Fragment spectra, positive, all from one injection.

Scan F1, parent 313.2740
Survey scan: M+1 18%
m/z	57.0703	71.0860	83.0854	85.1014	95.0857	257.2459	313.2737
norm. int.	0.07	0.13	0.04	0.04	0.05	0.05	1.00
annotation	C4H9+	C5H11+	C6H11+	C6H13+	C7H11+	-	precursor
Assignment: The ion is C19H37O3+. Likely class: Glycerolipids. Possibly formed in the source. Confidence 1.00. Elutes at 674 s. Collision energy 22.5.

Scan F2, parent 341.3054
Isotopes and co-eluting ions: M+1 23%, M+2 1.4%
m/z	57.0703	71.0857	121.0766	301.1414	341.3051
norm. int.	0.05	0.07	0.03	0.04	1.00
annotation	C4H9+	C5H11+	-	-	precursor
Assignment: The ion is C21H41O3+. Possibly formed in the source. Confidence 0.94. Elutes at 675 s. Collision energy 22.5.

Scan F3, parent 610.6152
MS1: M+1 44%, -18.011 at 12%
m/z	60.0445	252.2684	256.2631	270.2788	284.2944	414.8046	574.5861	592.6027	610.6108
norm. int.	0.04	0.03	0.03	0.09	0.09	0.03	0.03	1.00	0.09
annotation	C2H6NO+	-	-	C17H36NO+	C18H38NO+	-	-	C39H78NO2+	precursor
Assignment: Ion C39H80NO3+, likely [M+H]+ of C39H79NO3; structure open. Likely class: Sphingolipids. Confidence 0.95. Elutes at 679 s. Collision energy 22.5.

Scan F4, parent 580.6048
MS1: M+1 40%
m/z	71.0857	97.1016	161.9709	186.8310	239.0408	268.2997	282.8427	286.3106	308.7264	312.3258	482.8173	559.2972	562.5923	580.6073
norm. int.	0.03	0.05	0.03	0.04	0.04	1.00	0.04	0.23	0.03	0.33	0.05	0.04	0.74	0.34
annotation	-	C7H13+	-	-	-	C18H38N+	-	C18H40NO+	-	C20H42NO+	-	-	C38H76NO+	precursor
Assignment: Ion C38H78NO2+, likely [M+H]+ of C38H77NO2; structure open. Confidence 0.97. Elutes at 681 s. Collision energy 22.5.
Ranked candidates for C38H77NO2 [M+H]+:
29% N-[(2S,3R)-3-hydroxyoctadecan-2-yl]icosanamide, CCCCCCCCCCCCCCCCCCCC(=O)NC(C)C(O)CCCCCCCCCCCCCCC
10% N-(1-hydroxyoctadecan-2-yl)icosanamide, CCCCCCCCCCCCCCCCCCCC(=O)NC(CO)CCCCCCCCCCCCCCCC
61% other

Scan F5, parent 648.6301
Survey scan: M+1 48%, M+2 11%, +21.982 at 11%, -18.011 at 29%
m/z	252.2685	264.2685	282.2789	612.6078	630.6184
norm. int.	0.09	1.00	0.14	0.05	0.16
annotation	C17H34N+	C18H34N+	C18H36NO+	C42H78NO+	C42H80NO2+
Assignment: Fragments are those of a ceramide. Mass fits Cer 18:1;O2/24:1, C42H81NO3, as [M+H]+. Elutes at 684 s. Collision energy 22.5.

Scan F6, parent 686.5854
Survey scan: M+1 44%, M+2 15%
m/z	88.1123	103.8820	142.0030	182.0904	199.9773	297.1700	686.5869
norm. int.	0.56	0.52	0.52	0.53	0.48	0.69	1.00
annotation	C5H14N+	-	-	-	-	-	precursor
Assignment: Lipid Cer 42:2;O2 (C42H81NO3, [M+K]+); chains and positions are not fixed. This ion alone may not settle the call. Confidence 0.92. Elutes at 684 s. Collision energy 22.5.

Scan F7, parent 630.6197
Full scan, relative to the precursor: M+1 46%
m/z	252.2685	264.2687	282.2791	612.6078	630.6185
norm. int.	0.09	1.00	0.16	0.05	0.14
annotation	C17H34N+	C18H34N+	C18H36NO+	C42H78NO+	precursor
Assignment: The ion is C42H80NO2+. Likely class: Sphingolipids. Confidence 1.00. Elutes at 685 s. Collision energy 22.5.

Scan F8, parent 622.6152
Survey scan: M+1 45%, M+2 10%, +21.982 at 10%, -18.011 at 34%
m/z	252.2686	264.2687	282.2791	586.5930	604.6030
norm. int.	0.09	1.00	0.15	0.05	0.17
annotation	C17H34N+	C18H34N+	C18H36NO+	C40H76NO+	C40H78NO2+
Assignment: [M+H]+ of Cer 18:1;O2/22:0, C40H79NO3 (rule-based lipid annotation). Double-bond positions are not determined. Elutes at 686 s. Collision energy 22.5.

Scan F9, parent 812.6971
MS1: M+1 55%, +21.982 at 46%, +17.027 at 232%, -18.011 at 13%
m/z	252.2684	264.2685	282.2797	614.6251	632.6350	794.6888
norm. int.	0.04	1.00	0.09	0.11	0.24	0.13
annotation	C17H34N+	C18H34N+	C18H36NO+	C42H80NO+	C42H82NO2+	C48H92NO7+
Assignment: HexCer 18:1;O2/24:0, C48H93NO8, [M+H]+; hexosylceramide by its class-specific fragments. Elutes at 686 s. Collision energy 22.5.

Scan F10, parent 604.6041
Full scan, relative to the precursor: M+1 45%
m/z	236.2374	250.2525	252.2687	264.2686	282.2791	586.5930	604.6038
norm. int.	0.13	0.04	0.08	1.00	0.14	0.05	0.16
annotation	C16H30N+	-	C17H34N+	C18H34N+	C18H36NO+	C40H76NO+	precursor
Assignment: The ion is C40H78NO2+. Likely class: Sphingolipids. Confidence 1.00. Elutes at 688 s. Collision energy 22.5.

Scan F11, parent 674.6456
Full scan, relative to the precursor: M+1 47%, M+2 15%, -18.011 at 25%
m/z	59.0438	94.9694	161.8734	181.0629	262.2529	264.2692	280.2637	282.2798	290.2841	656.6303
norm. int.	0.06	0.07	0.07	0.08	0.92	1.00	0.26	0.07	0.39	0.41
annotation	-	-	-	-	C18H32N+	C18H34N+	C18H34NO+	C18H36NO+	C20H36N+	C44H82NO2+
Assignment: [M+H]+ of Cer 44:3;O2, C44H83NO3 (rule-based lipid annotation). Elutes at 688 s. Collision energy 22.5.

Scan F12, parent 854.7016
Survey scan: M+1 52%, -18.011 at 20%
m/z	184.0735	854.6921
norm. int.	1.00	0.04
annotation	C5H15NO4P+	precursor
Assignment: [M+H]+ of PC O-42:3, C50H96NO7P (rule-based lipid annotation). Elutes at 692 s. Collision energy 22.5.

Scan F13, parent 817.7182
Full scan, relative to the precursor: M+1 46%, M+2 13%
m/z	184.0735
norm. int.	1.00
annotation	C5H15NO4P+
Assignment: Lipid: SM 42:0;O2 (C47H97N2O6P, [M+H]+). Elutes at 693 s. Collision energy 22.5.

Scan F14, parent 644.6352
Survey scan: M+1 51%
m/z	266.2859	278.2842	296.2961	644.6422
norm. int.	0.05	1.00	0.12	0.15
annotation	C18H36N+	C19H36N+	C19H38NO+	-
Assignment: Ion C43H82NO2+, likely [M+H-H2O]+ of C43H83NO3; structure open. Likely class: Sphingolipids. Confidence 0.99. Elutes at 696 s. Collision energy 22.5.

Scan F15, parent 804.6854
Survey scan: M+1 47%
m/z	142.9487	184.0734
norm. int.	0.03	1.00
annotation	-	C5H15NO4P+
Assignment: [M+H]+ of PC O-38:0, C46H94NO7P (rule-based lipid annotation). Elutes at 698 s. Collision energy 22.5.

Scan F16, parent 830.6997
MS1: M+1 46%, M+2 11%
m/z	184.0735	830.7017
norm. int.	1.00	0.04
annotation	C5H15NO4P+	precursor
Assignment: Lipid: PC O-40:1 (C48H96NO7P, [M+H]+). Elutes at 701 s. Collision energy 22.5.

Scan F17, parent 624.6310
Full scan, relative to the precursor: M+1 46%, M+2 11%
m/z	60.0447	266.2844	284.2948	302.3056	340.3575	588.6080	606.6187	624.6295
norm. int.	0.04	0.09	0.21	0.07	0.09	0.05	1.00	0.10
annotation	-	C18H36N+	C18H38NO+	C18H40NO2+	C22H46NO+	C40H78NO+	C40H80NO2+	precursor
Assignment: Cer 40:0;O2, C40H81NO3, [M+H]+ (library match). Only the total of carbons and double bonds is known. (ceramide). Elutes at 702 s. Collision energy 22.5.

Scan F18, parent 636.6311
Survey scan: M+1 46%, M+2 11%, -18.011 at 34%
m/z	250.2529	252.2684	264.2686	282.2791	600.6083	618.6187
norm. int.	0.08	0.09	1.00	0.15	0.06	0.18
annotation	C17H32N+	C17H34N+	C18H34N+	C18H36NO+	C41H78NO+	C41H80NO2+
Assignment: Lipid: Cer 18:1;O2/23:0 (C41H81NO3, [M+H]+). Elutes at 707 s. Collision energy 22.5.

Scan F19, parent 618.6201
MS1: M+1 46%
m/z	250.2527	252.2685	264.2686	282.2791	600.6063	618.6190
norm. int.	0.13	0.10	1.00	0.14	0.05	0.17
annotation	C17H32N+	C17H34N+	C18H34N+	C18H36NO+	C41H78NO+	precursor
Assignment: The ion is C41H80NO2+. Likely class: Sphingolipids. Confidence 1.00. Elutes at 708 s. Collision energy 22.5.

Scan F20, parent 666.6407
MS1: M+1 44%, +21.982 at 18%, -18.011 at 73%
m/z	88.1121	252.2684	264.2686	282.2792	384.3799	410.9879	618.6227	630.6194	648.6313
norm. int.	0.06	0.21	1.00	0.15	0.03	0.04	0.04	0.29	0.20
annotation	-	C17H34N+	C18H34N+	C18H36NO+	-	-	-	C42H80NO2+	C42H82NO3+
Assignment: [M+H]+ of C42H83NO4. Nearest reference: Cer 42:1;O3; the fit is partial. Class: ceramide. Elutes at 710 s. Collision energy 22.5.

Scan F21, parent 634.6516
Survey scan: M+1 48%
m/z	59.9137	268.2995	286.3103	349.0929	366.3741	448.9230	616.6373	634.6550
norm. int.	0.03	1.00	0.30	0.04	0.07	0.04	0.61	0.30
annotation	-	C18H38N+	C18H40NO+	-	C24H48NO+	-	C42H82NO+	precursor
Assignment: The ion is C42H84NO2+. Confidence 1.00. Elutes at 722 s. Collision energy 22.5.

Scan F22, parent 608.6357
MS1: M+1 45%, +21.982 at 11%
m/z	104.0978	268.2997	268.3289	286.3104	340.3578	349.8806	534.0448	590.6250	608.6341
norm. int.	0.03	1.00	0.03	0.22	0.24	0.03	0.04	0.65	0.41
annotation	-	C18H38N+	-	C18H40NO+	C22H46NO+	-	-	C40H80NO+	precursor
Assignment: Ion C40H82NO2+, likely [M+H]+ of C40H81NO2; structure open. Confidence 0.99. Elutes at 723 s. Collision energy 22.5.
Ranked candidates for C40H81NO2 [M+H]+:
30% N-[(2S,3R)-3-hydroxyoctadecan-2-yl]docosanamide, CCCCCCCCCCCCCCCCCCCCCC(=O)NC(C)C(O)CCCCCCCCCCCCCCC
5% CCCCCCCCCCCCCCCCCCCCCC(=O)NC(CO)CCCCCCCCCCCCCCCC (in silico)
65% other

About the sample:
Source: Homo sapiens
Mass spectrometer: Thermo Q Exactive Orbitrap
Run details: material: HepG2 cells; strain: HepG2; time: 24 h; method: Reversed phase; Acquity CSH C18 (100 x 2.1mm, 1.7um); treatment: untreated control
Data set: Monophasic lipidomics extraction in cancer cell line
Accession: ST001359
